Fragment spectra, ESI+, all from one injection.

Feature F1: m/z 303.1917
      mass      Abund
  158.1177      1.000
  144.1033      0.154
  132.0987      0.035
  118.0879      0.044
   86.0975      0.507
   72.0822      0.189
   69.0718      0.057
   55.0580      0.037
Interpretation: Ion C14H27N2O5+, likely [M+H]+ of C14H26N2O5; structure open. (p = 0.98). tR 710 s.
Fragment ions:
86.0975 C5H12N+
144.1033 C7H14NO2+
158.1177 C8H16NO2+

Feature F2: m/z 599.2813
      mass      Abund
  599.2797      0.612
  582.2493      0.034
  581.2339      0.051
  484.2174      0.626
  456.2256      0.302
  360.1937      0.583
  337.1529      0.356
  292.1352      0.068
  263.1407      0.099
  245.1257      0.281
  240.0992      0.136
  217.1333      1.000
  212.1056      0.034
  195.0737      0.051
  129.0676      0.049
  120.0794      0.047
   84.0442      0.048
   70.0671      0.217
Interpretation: Ion C29H39N6O8+, likely [M+H]+ of C29H38N6O8; structure open. Likely class: Polypeptides. (p = 1.00). tR 711 s.
Fragment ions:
84.0442 C4H6NO+
217.1333 C13H17N2O+
240.0992 C10H14N3O4+
245.1257 C9H17N4O4+
263.1407 C14H19N2O3+
292.1352 C19H18NO2+
484.2174 C24H30N5O6+
599.2797 C29H39N6O8+ precursor
Possible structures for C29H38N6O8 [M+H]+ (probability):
NC(=O)CCC(NC(=O)C1CCC(=O)N1)C(=O)N1CCCC1C(=O)NC(Cc1ccccc1)C(=O)N1CCCC1C(=O)O (in silico): 0.18
other: 0.82

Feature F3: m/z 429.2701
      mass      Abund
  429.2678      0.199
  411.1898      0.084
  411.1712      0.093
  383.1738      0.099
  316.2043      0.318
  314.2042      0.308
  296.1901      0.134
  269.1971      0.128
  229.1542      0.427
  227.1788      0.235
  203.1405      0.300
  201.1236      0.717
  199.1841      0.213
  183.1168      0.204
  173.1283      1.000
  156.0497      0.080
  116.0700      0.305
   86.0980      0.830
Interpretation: Ion C20H37N4O6+, likely [M+H]+ of C20H36N4O6; structure open. (p = 0.95). tR 716 s.
Fragment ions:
116.0700 C5H10NO2+
156.0497 C3H10NO6+
173.1283 C8H17N2O2+
183.1168 C14H15+
201.1236 C9H17N2O3+
203.1405 C9H19N2O3+
227.1788 C17H23+
229.1542 C11H21N2O3+
269.1971 C13H25N4O2+
316.2043 C18H26N3O2+
429.2678 C20H37N4O6+ precursor

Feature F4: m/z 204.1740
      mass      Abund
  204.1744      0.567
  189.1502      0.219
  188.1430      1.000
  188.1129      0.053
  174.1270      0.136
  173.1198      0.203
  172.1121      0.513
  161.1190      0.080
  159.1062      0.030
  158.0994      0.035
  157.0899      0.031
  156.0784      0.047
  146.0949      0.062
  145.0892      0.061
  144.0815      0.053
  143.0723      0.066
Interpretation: The ion is C14H22N+. (p = 1.00). tR 719 s.
Fragment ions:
174.1270 C12H16N+
188.1430 C13H18N+
204.1744 C14H22N+ precursor

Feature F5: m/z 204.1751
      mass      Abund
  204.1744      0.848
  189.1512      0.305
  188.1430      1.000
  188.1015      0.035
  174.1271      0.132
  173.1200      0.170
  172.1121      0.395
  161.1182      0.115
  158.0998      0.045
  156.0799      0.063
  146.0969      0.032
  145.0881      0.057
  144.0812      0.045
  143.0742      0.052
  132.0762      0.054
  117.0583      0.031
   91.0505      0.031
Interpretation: The ion is C14H22N+. (p = 1.00). tR 722 s.
Fragment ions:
174.1271 C12H16N+
188.1430 C13H18N+
204.1744 C14H22N+ precursor

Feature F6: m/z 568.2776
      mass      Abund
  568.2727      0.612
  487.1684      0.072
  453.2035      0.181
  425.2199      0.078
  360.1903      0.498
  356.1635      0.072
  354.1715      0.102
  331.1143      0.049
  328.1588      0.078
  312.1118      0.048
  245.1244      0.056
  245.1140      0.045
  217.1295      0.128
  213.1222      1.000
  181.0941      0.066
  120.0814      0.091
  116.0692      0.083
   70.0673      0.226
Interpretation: Ion C29H38N5O7+, likely [M+H]+ of C29H37N5O7; structure open. (p = 0.93). tR 723 s.
Fragment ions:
120.0814 C8H10N+
181.0941 C4H13N4O4+
217.1295 C8H17N4O3+
245.1140 C10H17N2O5+
245.1244 C9H17N4O4+
354.1715 C21H24NO4+
453.2035 C25H29N2O6+
568.2727 C29H38N5O7+ precursor
Possible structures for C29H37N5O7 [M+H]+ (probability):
O=C1CCC(C(=O)N2CCCC2C(=O)NC(Cc2ccccc2)C(=O)N2CCCC2C(=O)N2CCCC2C(=O)O)N1 (in silico): 0.17
other: 0.83

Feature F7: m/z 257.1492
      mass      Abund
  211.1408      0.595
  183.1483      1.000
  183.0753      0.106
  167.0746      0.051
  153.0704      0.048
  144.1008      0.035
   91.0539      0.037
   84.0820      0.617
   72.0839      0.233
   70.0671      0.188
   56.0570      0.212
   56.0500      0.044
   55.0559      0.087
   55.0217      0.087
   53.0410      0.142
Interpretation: Ion C12H21N2O4+, likely [M+H]+ of C12H20N2O4; structure open. Likely class: Carboxylic acids and derivatives. (p = 0.96). tR 726 s.
Fragment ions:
56.0500 C3H6N+
84.0820 C5H10N+
183.0753 C8H11N2O3+
183.1483 C10H19N2O+

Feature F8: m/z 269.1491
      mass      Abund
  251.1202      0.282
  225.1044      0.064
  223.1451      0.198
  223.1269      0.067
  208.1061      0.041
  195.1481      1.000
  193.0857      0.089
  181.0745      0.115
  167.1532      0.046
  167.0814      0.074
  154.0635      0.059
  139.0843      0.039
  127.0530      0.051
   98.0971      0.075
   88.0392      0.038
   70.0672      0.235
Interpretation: Ion C13H21N2O4+, likely [M+H]+ of C13H20N2O4; structure open. Likely class: Carboxylic acids and derivatives. (p = 0.92). tR 736 s.
Fragment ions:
98.0971 C6H12N+
167.0814 C8H11N2O2+
167.1532 C10H19N2+
193.0857 C11H13O3+
195.1481 C11H19N2O+
223.1451 C12H19N2O2+
Possible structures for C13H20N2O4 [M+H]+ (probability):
CC(C)CC(C(=O)O)N1CC(=O)N2CCCC2C1=O (in silico): 0.12
other: 0.88

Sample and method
Source given for the study: vinegar
MS platform: Agilent 5977B,  TripleTOF5600
Material: commercial vinegar
Study: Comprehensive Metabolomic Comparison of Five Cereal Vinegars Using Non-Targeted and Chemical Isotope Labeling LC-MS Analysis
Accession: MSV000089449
